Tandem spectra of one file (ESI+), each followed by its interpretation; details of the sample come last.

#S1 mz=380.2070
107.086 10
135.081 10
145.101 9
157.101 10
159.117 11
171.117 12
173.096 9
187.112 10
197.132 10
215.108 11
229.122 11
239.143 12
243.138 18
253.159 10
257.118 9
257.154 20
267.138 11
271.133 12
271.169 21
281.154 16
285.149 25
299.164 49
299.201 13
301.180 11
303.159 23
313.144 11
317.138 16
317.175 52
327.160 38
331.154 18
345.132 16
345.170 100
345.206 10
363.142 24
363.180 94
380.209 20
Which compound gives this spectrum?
C20H30NO6+; most likely C20H26O6 as [M+NH4]+. No structure assigned. Retention time: 7.4 min.
Annotated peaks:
380.209 C20H30NO6+ (precursor)
363.180 C20H27O6+
345.170 C20H25O5+
331.154 C19H23O5+
327.160 C20H23O4+
317.175 C19H25O4+
317.138 C18H21O5+
313.144 C19H21O4+
303.159 C18H23O4+
301.180 C19H25O3+
299.164 C19H23O3+
285.149 C18H21O3+
281.154 C19H21O2+
271.169 C18H23O2+
271.133 C17H19O3+
267.138 C18H19O2+
257.154 C17H21O2+
253.159 C18H21O+
243.138 C16H19O2+
239.143 C17H19O+
229.122 C15H17O2+
215.108 C14H15O2+
197.132 C15H17+
187.112 C13H15O+
173.096 C12H13O+
171.117 C13H15+
159.117 C12H15+
157.101 C12H13+
145.101 C11H13+
135.081 C9H11O+
107.086 C8H11+

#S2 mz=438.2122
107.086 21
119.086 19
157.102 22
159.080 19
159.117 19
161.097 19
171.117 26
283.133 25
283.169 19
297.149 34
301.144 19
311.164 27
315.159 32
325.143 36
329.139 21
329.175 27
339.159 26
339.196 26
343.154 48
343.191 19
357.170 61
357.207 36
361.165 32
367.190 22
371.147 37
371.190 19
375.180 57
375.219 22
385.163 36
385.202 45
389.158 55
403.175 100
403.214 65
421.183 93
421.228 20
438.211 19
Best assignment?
C22H32NO8+; most likely C22H28O8 as [M+NH4]+. No structure assigned. Retention time: 7.4 min.
Annotated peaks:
438.211 C22H32NO8+ (precursor)
403.175 C22H27O7+
375.180 C21H27O6+
361.165 C20H25O6+
357.170 C21H25O5+
343.191 C21H27O4+
343.154 C20H23O5+
339.159 C21H23O4+
329.175 C20H25O4+
329.139 C19H21O5+
325.143 C20H21O4+
315.159 C19H23O4+
311.164 C20H23O3+
301.144 C18H21O4+
297.149 C19H21O3+
283.169 C19H23O2+
171.117 C13H15+
161.097 C11H13O+
159.117 C12H15+
159.080 C11H11O+
157.102 C12H13+
119.086 C9H11+
107.086 C8H11+

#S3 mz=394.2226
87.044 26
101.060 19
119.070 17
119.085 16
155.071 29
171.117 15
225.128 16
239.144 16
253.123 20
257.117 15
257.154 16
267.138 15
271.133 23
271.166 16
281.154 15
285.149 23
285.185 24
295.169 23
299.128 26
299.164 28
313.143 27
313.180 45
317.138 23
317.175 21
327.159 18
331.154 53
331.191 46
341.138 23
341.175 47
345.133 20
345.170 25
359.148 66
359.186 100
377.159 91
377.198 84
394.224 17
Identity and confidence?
C21H32NO6+; most likely C21H28O6 as [M+NH4]+. No structure assigned. Retention time: 7.4 min.
Annotated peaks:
394.224 C21H32NO6+ (precursor)
359.186 C21H27O5+
345.170 C20H25O5+
341.175 C21H25O4+
331.191 C20H27O4+
331.154 C19H23O5+
327.159 C20H23O4+
317.175 C19H25O4+
317.138 C18H21O5+
313.180 C20H25O3+
313.143 C19H21O4+
299.164 C19H23O3+
299.128 C18H19O4+
295.169 C20H23O2+
285.185 C19H25O2+
285.149 C18H21O3+
281.154 C19H21O2+
267.138 C18H19O2+
257.154 C17H21O2+
171.117 C13H15+
155.071 C8H11O3+
119.085 C9H11+
119.070 C5H11O3+
101.060 C5H9O2+
87.044 C4H7O2+

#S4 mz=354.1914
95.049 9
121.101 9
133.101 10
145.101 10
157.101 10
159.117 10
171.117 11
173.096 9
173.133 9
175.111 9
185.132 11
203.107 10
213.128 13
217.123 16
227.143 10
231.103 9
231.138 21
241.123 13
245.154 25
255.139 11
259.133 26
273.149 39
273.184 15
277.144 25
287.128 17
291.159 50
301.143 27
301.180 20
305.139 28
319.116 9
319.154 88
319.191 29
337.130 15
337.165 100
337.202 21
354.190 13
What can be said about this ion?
C18H28NO6+; most likely C18H24O6 as [M+NH4]+. No structure assigned. Retention time: 7.4 min.
Annotated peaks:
354.190 C18H28NO6+ (precursor)
337.165 C18H25O6+
319.154 C18H23O5+
305.139 C17H21O5+
301.143 C18H21O4+
291.159 C17H23O4+
287.128 C17H19O4+
277.144 C16H21O4+
273.149 C17H21O3+
259.133 C16H19O3+
255.139 C17H19O2+
245.154 C16H21O2+
241.123 C16H17O2+
231.138 C15H19O2+
227.143 C16H19O+
217.123 C14H17O2+
213.128 C15H17O+
203.107 C13H15O2+
185.132 C14H17+
175.111 C12H15O+
173.133 C13H17+
173.096 C12H13O+
171.117 C13H15+
159.117 C12H15+
157.101 C12H13+
145.101 C11H13+
133.101 C10H13+
121.101 C9H13+
95.049 C6H7O+

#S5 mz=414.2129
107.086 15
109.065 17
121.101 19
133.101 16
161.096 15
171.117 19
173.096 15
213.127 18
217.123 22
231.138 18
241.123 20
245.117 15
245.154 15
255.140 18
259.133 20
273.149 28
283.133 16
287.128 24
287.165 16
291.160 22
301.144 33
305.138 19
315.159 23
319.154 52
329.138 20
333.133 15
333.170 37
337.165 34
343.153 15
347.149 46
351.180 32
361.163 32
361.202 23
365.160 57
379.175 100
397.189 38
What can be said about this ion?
C20H32NO8+; most likely C20H28O8 as [M+NH4]+. No structure assigned. Retention time: 7.4 min.
Annotated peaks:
379.175 C20H27O7+
365.160 C19H25O7+
351.180 C19H27O6+
347.149 C19H23O6+
337.165 C18H25O6+
333.170 C19H25O5+
333.133 C18H21O6+
329.138 C19H21O5+
319.154 C18H23O5+
315.159 C19H23O4+
305.138 C17H21O5+
301.144 C18H21O4+
291.160 C17H23O4+
287.165 C18H23O3+
287.128 C17H19O4+
283.133 C18H19O3+
273.149 C17H21O3+
245.154 C16H21O2+
231.138 C15H19O2+
217.123 C14H17O2+
213.127 C15H17O+
173.096 C12H13O+
171.117 C13H15+
161.096 C11H13O+
133.101 C10H13+
121.101 C9H13+
109.065 C7H9O+
107.086 C8H11+

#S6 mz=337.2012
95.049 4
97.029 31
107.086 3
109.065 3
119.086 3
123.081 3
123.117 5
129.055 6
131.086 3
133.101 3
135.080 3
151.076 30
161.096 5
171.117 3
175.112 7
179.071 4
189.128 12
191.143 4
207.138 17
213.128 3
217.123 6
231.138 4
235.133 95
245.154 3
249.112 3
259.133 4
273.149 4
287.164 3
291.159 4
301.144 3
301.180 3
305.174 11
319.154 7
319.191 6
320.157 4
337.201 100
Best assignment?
Composition C19H29O5+; not identified further. Retention time: 7.4 min.
Annotated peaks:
337.201 C19H29O5+ (precursor)
319.191 C19H27O4+
305.174 C18H25O4+
291.159 C17H23O4+
235.133 C14H19O3+
231.138 C15H19O2+
217.123 C14H17O2+
207.138 C13H19O2+
191.143 C13H19O+
189.128 C13H17O+
175.112 C12H15O+
161.096 C11H13O+
151.076 C9H11O2+
129.055 C6H9O3+
123.117 C9H15+
97.029 C5H5O2+
95.049 C6H7O+

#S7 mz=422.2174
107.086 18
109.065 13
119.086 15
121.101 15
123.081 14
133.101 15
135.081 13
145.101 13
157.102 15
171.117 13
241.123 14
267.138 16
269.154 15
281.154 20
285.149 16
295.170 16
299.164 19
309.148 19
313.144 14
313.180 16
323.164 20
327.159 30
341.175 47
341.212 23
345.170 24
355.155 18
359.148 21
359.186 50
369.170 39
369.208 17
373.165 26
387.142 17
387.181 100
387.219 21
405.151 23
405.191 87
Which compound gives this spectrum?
C22H32NO7+; most likely C22H28O7 as [M+NH4]+. No structure assigned. Retention time: 7.4 min.
Annotated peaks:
405.191 C22H29O7+
387.181 C22H27O6+
373.165 C21H25O6+
369.170 C22H25O5+
359.186 C21H27O5+
359.148 C20H23O6+
355.155 C21H23O5+
345.170 C20H25O5+
341.175 C21H25O4+
327.159 C20H23O4+
323.164 C21H23O3+
313.180 C20H25O3+
313.144 C19H21O4+
309.148 C20H21O3+
299.164 C19H23O3+
295.170 C20H23O2+
285.149 C18H21O3+
281.154 C19H21O2+
269.154 C18H21O2+
241.123 C16H17O2+
171.117 C13H15+
157.102 C12H13+
145.101 C11H13+
135.081 C9H11O+
133.101 C10H13+
123.081 C8H11O+
121.101 C9H13+
119.086 C9H11+
109.065 C7H9O+
107.086 C8H11+

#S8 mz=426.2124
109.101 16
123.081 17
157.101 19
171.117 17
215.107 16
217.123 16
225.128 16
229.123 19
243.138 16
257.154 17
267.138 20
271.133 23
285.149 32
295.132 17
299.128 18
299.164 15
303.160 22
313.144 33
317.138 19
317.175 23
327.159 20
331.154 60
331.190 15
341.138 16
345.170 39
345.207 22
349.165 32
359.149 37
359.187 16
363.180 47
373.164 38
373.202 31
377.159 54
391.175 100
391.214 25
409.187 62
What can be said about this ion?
C21H32NO8+; most likely C21H28O8 as [M+NH4]+. No structure assigned. Retention time: 7.4 min.
Annotated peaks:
409.187 C21H29O8+
391.175 C21H27O7+
377.159 C20H25O7+
363.180 C20H27O6+
359.149 C20H23O6+
349.165 C19H25O6+
345.170 C20H25O5+
341.138 C20H21O5+
331.190 C20H27O4+
331.154 C19H23O5+
327.159 C20H23O4+
317.175 C19H25O4+
317.138 C18H21O5+
313.144 C19H21O4+
303.160 C18H23O4+
299.164 C19H23O3+
299.128 C18H19O4+
295.132 C19H19O3+
285.149 C18H21O3+
267.138 C18H19O2+
257.154 C17H21O2+
243.138 C16H19O2+
229.123 C15H17O2+
225.128 C16H17O+
217.123 C14H17O2+
215.107 C14H15O2+
171.117 C13H15+
157.101 C12H13+
123.081 C8H11O+
109.101 C8H13+

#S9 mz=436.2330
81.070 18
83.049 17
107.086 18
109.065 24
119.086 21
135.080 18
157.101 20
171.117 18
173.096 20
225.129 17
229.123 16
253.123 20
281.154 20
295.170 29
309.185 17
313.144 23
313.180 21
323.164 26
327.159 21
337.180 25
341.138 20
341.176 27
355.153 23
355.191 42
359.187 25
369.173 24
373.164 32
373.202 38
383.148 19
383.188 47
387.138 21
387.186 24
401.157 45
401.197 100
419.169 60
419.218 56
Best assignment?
C23H34NO7+; most likely C23H30O7 as [M+NH4]+. No structure assigned. Retention time: 7.4 min.
Annotated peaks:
401.197 C23H29O6+
373.202 C22H29O5+
355.191 C22H27O4+
355.153 C21H23O5+
341.176 C21H25O4+
341.138 C20H21O5+
337.180 C22H25O3+
327.159 C20H23O4+
323.164 C21H23O3+
313.180 C20H25O3+
309.185 C21H25O2+
295.170 C20H23O2+
229.123 C15H17O2+
173.096 C12H13O+
171.117 C13H15+
157.101 C12H13+
135.080 C9H11O+
119.086 C9H11+
109.065 C7H9O+
107.086 C8H11+
83.049 C5H7O+
81.070 C6H9+

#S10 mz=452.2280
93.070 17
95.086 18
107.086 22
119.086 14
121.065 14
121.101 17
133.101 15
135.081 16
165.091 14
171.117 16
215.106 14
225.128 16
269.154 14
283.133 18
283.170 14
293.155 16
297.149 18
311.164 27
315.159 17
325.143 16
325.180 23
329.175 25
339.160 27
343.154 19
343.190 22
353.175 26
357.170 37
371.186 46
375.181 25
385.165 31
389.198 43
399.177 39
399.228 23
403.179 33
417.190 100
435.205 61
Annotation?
C23H34NO8+; most likely C23H30O8 as [M+NH4]+. No structure assigned. Retention time: 7.4 min.
Annotated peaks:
417.190 C23H29O7+
385.165 C22H25O6+
375.181 C21H27O6+
371.186 C22H27O5+
357.170 C21H25O5+
353.175 C22H25O4+
343.190 C21H27O4+
343.154 C20H23O5+
339.160 C21H23O4+
329.175 C20H25O4+
325.180 C21H25O3+
325.143 C20H21O4+
315.159 C19H23O4+
311.164 C20H23O3+
283.170 C19H23O2+
269.154 C18H21O2+
225.128 C16H17O+
215.106 C14H15O2+
171.117 C13H15+
165.091 C10H13O2+
135.081 C9H11O+
133.101 C10H13+
121.101 C9H13+
121.065 C8H9O+
119.086 C9H11+
107.086 C8H11+
95.086 C7H11+
93.070 C7H9+

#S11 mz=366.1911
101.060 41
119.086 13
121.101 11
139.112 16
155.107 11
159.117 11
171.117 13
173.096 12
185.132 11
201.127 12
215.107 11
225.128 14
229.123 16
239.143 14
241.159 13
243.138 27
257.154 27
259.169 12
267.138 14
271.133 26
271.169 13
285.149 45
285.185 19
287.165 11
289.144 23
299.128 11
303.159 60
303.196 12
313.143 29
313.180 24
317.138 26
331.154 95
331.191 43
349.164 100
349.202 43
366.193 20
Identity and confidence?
C19H28NO6+; most likely C19H24O6 as [M+NH4]+. No structure assigned. Retention time: 7.4 min.
Annotated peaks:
366.193 C19H28NO6+ (precursor)
349.164 C19H25O6+
331.154 C19H23O5+
317.138 C18H21O5+
313.143 C19H21O4+
303.159 C18H23O4+
299.128 C18H19O4+
289.144 C17H21O4+
287.165 C18H23O3+
285.149 C18H21O3+
271.169 C18H23O2+
271.133 C17H19O3+
267.138 C18H19O2+
259.169 C17H23O2+
257.154 C17H21O2+
243.138 C16H19O2+
241.159 C17H21O+
239.143 C17H19O+
229.123 C15H17O2+
225.128 C16H17O+
215.107 C14H15O2+
201.127 C14H17O+
185.132 C14H17+
173.096 C12H13O+
171.117 C13H15+
159.117 C12H15+
155.107 C9H15O2+
139.112 C9H15O+
121.101 C9H13+
119.086 C9H11+
101.060 C5H9O2+

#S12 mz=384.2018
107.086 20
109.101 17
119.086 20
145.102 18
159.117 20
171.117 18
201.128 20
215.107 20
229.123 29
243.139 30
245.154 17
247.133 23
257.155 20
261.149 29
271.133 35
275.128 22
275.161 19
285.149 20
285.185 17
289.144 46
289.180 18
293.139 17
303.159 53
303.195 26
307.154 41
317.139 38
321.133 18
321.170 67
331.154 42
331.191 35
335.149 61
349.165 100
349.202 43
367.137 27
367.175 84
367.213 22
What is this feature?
C19H30NO7+; most likely C19H26O7 as [M+NH4]+. No structure assigned. Retention time: 7.4 min.
Annotated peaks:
367.175 C19H27O7+
349.165 C19H25O6+
335.149 C18H23O6+
331.154 C19H23O5+
321.170 C18H25O5+
321.133 C17H21O6+
317.139 C18H21O5+
307.154 C17H23O5+
303.159 C18H23O4+
293.139 C16H21O5+
289.180 C18H25O3+
289.144 C17H21O4+
285.149 C18H21O3+
275.128 C16H19O4+
271.133 C17H19O3+
261.149 C16H21O3+
257.155 C17H21O2+
247.133 C15H19O3+
245.154 C16H21O2+
243.139 C16H19O2+
201.128 C14H17O+
171.117 C13H15+
159.117 C12H15+
145.102 C11H13+
119.086 C9H11+
109.101 C8H13+
107.086 C8H11+

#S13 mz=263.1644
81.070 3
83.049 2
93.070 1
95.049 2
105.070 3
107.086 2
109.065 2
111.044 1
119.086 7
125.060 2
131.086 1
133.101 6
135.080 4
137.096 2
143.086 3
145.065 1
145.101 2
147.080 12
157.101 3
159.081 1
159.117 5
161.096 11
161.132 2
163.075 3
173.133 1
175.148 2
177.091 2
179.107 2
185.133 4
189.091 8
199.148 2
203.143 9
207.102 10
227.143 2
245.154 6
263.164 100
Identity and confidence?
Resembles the [M+H]+ spectrum of Terrecyclic Acid (C=C1C(=O)CC2C3CCC(C(=O)O)C12CC3(C)C, m/z 249.1485); the precursor differs by +CH2. Formula C16H22O3, [M+H]+. The scaffold is a hypothesis. Retention time: 7.4 min.
Annotated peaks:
263.164 C16H23O3+ (precursor)
245.154 C16H21O2+
227.143 C16H19O+
207.102 C12H15O3+
203.143 C14H19O+
199.148 C15H19+
189.091 C12H13O2+
185.133 C14H17+
179.107 C11H15O2+
177.091 C11H13O2+
175.148 C13H19+
173.133 C13H17+
161.132 C12H17+
161.096 C11H13O+
159.117 C12H15+
157.101 C12H13+
147.080 C10H11O+
145.101 C11H13+
143.086 C11H11+
137.096 C9H13O+
133.101 C10H13+
131.086 C10H11+
119.086 C9H11+
109.065 C7H9O+
107.086 C8H11+
105.070 C8H9+
93.070 C7H9+

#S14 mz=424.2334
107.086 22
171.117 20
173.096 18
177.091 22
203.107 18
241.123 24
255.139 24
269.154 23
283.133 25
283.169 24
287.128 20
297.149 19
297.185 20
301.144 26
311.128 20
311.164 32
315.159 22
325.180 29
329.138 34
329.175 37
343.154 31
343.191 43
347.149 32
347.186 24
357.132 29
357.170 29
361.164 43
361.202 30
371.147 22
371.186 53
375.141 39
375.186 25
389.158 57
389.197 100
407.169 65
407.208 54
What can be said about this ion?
C22H34NO7+; most likely C22H30O7 as [M+NH4]+. No structure assigned. Retention time: 7.4 min.
Annotated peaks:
407.208 C22H31O7+
389.197 C22H29O6+
371.186 C22H27O5+
361.202 C21H29O5+
361.164 C20H25O6+
357.170 C21H25O5+
347.186 C20H27O5+
347.149 C19H23O6+
343.191 C21H27O4+
343.154 C20H23O5+
329.175 C20H25O4+
329.138 C19H21O5+
325.180 C21H25O3+
315.159 C19H23O4+
311.164 C20H23O3+
311.128 C19H19O4+
297.185 C20H25O2+
297.149 C19H21O3+
283.169 C19H23O2+
203.107 C13H15O2+
177.091 C11H13O2+
173.096 C12H13O+
171.117 C13H15+
107.086 C8H11+

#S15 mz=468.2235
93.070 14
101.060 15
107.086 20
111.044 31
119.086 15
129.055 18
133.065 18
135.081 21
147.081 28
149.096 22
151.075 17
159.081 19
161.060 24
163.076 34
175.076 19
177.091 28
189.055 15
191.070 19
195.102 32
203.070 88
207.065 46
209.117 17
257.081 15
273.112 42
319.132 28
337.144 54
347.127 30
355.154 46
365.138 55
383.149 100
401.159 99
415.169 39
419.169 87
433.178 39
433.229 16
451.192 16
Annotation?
C23H34NO9+; most likely C23H30O9 as [M+NH4]+. No structure assigned. Retention time: 7.4 min.
Annotated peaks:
419.169 C22H27O8+
401.159 C22H25O7+
383.149 C22H23O6+
365.138 C22H21O5+
355.154 C21H23O5+
337.144 C21H21O4+
319.132 C21H19O3+
273.112 C16H17O4+
257.081 C15H13O4+
209.117 C12H17O3+
207.065 C11H11O4+
203.070 C12H11O3+
195.102 C11H15O3+
191.070 C11H11O3+
189.055 C11H9O3+
177.091 C11H13O2+
175.076 C11H11O2+
163.076 C10H11O2+
161.060 C10H9O2+
159.081 C11H11O+
151.075 C9H11O2+
149.096 C10H13O+
147.081 C10H11O+
135.081 C9H11O+
133.065 C9H9O+
129.055 C6H9O3+
119.086 C9H11+
111.044 C6H7O2+
107.086 C8H11+
101.060 C5H9O2+
93.070 C7H9+

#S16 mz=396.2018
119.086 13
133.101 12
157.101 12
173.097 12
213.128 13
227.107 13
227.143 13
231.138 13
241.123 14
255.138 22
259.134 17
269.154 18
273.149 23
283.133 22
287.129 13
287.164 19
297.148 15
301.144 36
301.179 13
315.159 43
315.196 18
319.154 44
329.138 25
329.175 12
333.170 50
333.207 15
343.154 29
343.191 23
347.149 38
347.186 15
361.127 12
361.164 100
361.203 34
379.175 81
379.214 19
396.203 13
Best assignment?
C20H30NO7+; most likely C20H26O7 as [M+NH4]+. No structure assigned. Retention time: 7.5 min.
Annotated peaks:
396.203 C20H30NO7+ (precursor)
379.175 C20H27O7+
361.164 C20H25O6+
347.149 C19H23O6+
343.154 C20H23O5+
333.170 C19H25O5+
329.138 C19H21O5+
319.154 C18H23O5+
315.159 C19H23O4+
301.179 C19H25O3+
301.144 C18H21O4+
297.148 C19H21O3+
287.164 C18H23O3+
287.129 C17H19O4+
283.133 C18H19O3+
273.149 C17H21O3+
269.154 C18H21O2+
259.134 C16H19O3+
255.138 C17H19O2+
231.138 C15H19O2+
227.143 C16H19O+
213.128 C15H17O+
173.097 C12H13O+
157.101 C12H13+
133.101 C10H13+
119.086 C9H11+

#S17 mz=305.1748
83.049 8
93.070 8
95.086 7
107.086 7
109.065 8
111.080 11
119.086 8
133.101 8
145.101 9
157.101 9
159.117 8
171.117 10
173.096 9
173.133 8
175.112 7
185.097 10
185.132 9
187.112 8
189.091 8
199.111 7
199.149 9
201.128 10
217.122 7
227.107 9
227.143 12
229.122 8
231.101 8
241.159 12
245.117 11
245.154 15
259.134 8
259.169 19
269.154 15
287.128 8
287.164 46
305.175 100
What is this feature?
Composition C18H25O4+; not identified further. Retention time: 7.5 min.
Annotated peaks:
305.175 C18H25O4+ (precursor)
287.164 C18H23O3+
269.154 C18H21O2+
259.169 C17H23O2+
259.134 C16H19O3+
245.154 C16H21O2+
245.117 C15H17O3+
241.159 C17H21O+
229.122 C15H17O2+
227.143 C16H19O+
227.107 C15H15O2+
217.122 C14H17O2+
201.128 C14H17O+
199.149 C15H19+
199.111 C14H15O+
189.091 C12H13O2+
187.112 C13H15O+
185.132 C14H17+
185.097 C13H13O+
175.112 C12H15O+
173.133 C13H17+
173.096 C12H13O+
171.117 C13H15+
159.117 C12H15+
157.101 C12H13+
145.101 C11H13+
133.101 C10H13+
119.086 C9H11+
111.080 C7H11O+
109.065 C7H9O+
107.086 C8H11+
95.086 C7H11+
93.070 C7H9+
83.049 C5H7O+

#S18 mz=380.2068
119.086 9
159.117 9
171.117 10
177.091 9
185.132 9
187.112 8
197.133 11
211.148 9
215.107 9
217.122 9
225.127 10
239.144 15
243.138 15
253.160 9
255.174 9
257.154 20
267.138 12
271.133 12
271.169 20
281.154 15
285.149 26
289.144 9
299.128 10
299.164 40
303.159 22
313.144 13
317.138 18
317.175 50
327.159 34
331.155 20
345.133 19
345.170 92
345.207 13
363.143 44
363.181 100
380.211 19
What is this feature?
C20H30NO6+; most likely C20H26O6 as [M+NH4]+. No structure assigned. Retention time: 7.5 min.
Annotated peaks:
380.211 C20H30NO6+ (precursor)
363.181 C20H27O6+
345.170 C20H25O5+
331.155 C19H23O5+
327.159 C20H23O4+
317.175 C19H25O4+
317.138 C18H21O5+
313.144 C19H21O4+
303.159 C18H23O4+
299.164 C19H23O3+
299.128 C18H19O4+
289.144 C17H21O4+
285.149 C18H21O3+
281.154 C19H21O2+
271.169 C18H23O2+
271.133 C17H19O3+
267.138 C18H19O2+
257.154 C17H21O2+
255.174 C18H23O+
253.160 C18H21O+
243.138 C16H19O2+
239.144 C17H19O+
217.122 C14H17O2+
215.107 C14H15O2+
211.148 C16H19+
197.133 C15H17+
187.112 C13H15O+
185.132 C14H17+
177.091 C11H13O2+
171.117 C13H15+
159.117 C12H15+
119.086 C9H11+

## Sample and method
Source given for the study: Ocean Environmental Samples
Mass spectrometer: Q Exactive
Run details: method: Q Exactive
Project: 220420 EcoHABMBARI0421 EnvMetabOrbi
Keywords: Ocean
Repository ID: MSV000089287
